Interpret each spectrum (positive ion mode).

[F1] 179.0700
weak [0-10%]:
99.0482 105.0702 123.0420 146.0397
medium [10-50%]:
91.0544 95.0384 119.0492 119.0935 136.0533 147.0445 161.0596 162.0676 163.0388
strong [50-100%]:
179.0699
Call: [M+H]+ of C10H10O3. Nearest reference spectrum Coniferyl aldehyde, COc1cc(C=CC=O)ccc1O; the fit is partial, so an isomer is as likely. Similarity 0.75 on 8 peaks. Eluted at 183 s.
Fragment ions: 91.0544 C7H7+ | 105.0702 C8H9+ | 119.0492 C8H7O+ | 147.0445 C9H7O2+ | 161.0596 C10H9O2+ | 179.0699 precursor

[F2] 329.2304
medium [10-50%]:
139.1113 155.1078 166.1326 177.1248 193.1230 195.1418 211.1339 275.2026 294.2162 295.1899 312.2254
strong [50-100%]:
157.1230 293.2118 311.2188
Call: Likely formula C18H32O5 ([M+H]+, ion C18H33O5+). Eluted at 268 s.
Fragment ions: 139.1113 C9H15O+ | 155.1078 C9H15O2+ | 157.1230 C9H17O2+ | 211.1339 C12H19O3+ | 275.2026 C18H27O2+ | 293.2118 C18H29O3+ | 295.1899 C17H27O4+ | 311.2188 C18H31O4+

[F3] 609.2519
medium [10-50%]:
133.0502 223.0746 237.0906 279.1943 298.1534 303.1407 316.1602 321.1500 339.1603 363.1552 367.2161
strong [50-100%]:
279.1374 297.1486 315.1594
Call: Likely formula C30H40O13 ([M+H]+, ion C30H41O13+). Eluted at 194 s.
Fragment ions: 133.0502 C5H9O4+ | 223.0746 C15H11O2+ | 237.0906 C16H13O2+ | 279.1374 C19H19O2+ | 279.1943 C17H27O3+ | 297.1486 C19H21O3+ | 315.1594 C19H23O4+ | 321.1500 C21H21O3+ | 339.1603 C21H23O4+ | 367.2161 C20H31O6+

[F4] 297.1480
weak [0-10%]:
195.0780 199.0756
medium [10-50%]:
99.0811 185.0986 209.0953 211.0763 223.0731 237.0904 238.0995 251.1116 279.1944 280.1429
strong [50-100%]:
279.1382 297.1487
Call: Best ion formula, uncertain: C19H21O3+. Eluted at 199 s.
Fragment ions: 99.0811 C6H11O+ | 199.0756 C13H11O2+ | 209.0953 C15H13O+ | 211.0763 C14H11O2+ | 223.0731 C15H11O2+ | 237.0904 C16H13O2+ | 279.1382 C19H19O2+ | 297.1487 precursor

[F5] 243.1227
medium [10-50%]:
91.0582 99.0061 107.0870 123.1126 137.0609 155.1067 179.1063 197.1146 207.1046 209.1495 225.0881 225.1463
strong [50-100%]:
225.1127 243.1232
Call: The ion is C12H19O5+. Eluted at 212 s.
Fragment ions: 99.0061 C4H3O3+ | 107.0870 C8H11+ | 137.0609 C8H9O2+ | 155.1067 C9H15O2+ | 179.1063 C11H15O2+ | 225.1127 C12H17O4+ | 243.1232 precursor

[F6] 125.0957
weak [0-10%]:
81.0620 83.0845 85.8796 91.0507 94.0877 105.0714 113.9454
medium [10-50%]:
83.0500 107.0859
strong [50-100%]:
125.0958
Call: The ion is C8H13O+. Eluted at 149 s.
Fragment ions: 83.0500 C5H7O+ | 83.0845 C6H11+ | 107.0859 C8H11+ | 125.0958 precursor

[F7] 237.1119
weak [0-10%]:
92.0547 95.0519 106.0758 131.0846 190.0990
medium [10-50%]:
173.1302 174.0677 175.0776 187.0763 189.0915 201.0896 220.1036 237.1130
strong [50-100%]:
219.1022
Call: The ion is C13H17O4+. Eluted at 165 s.
Fragment ions: 131.0846 C10H11+ | 187.0763 C12H11O2+ | 189.0915 C12H13O2+ | 201.0896 C13H13O2+ | 219.1022 C13H15O3+ | 237.1130 precursor

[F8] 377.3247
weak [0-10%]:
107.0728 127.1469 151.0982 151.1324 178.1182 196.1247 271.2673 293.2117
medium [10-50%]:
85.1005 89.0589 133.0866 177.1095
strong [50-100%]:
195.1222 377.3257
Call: The ion is C21H45O5+. Likely class: Organooxygen compounds. May be an in-source fragment. Eluted at 407 s.
Fragment ions: 85.1005 C6H13+ | 127.1469 C9H19+ | 151.0982 C6H15O4+ | 195.1222 C8H19O5+ | 377.3257 precursor

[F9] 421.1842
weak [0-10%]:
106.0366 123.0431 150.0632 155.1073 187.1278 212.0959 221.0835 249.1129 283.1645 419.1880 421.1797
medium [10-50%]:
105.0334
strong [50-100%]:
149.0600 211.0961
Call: The ion is C22H29O8+. Likely class: Benzene and substituted derivatives. Eluted at 198 s.
Fragment ions: 105.0334 C7H5O+ | 149.0600 C9H9O2+ | 211.0961 C11H15O4+ | 249.1129 C14H17O4+

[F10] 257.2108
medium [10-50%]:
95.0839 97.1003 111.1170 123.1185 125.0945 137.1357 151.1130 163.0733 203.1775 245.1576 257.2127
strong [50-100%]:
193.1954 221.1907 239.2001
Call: Best ion formula, uncertain: C15H29O3+. Eluted at 336 s.
Fragment ions: 95.0839 C7H11+ | 97.1003 C7H13+ | 111.1170 C8H15+ | 123.1185 C9H15+ | 125.0945 C8H13O+ | 193.1954 C14H25+ | 203.1775 C15H23+ | 221.1907 C15H25O+ | 239.2001 C15H27O2+ | 257.2127 precursor

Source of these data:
Instrument: maXis
Study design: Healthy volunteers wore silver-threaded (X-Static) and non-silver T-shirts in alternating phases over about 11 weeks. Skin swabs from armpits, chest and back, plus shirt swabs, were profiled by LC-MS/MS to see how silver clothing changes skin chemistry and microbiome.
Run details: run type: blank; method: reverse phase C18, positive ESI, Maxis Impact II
Title: Lululemon clothes study
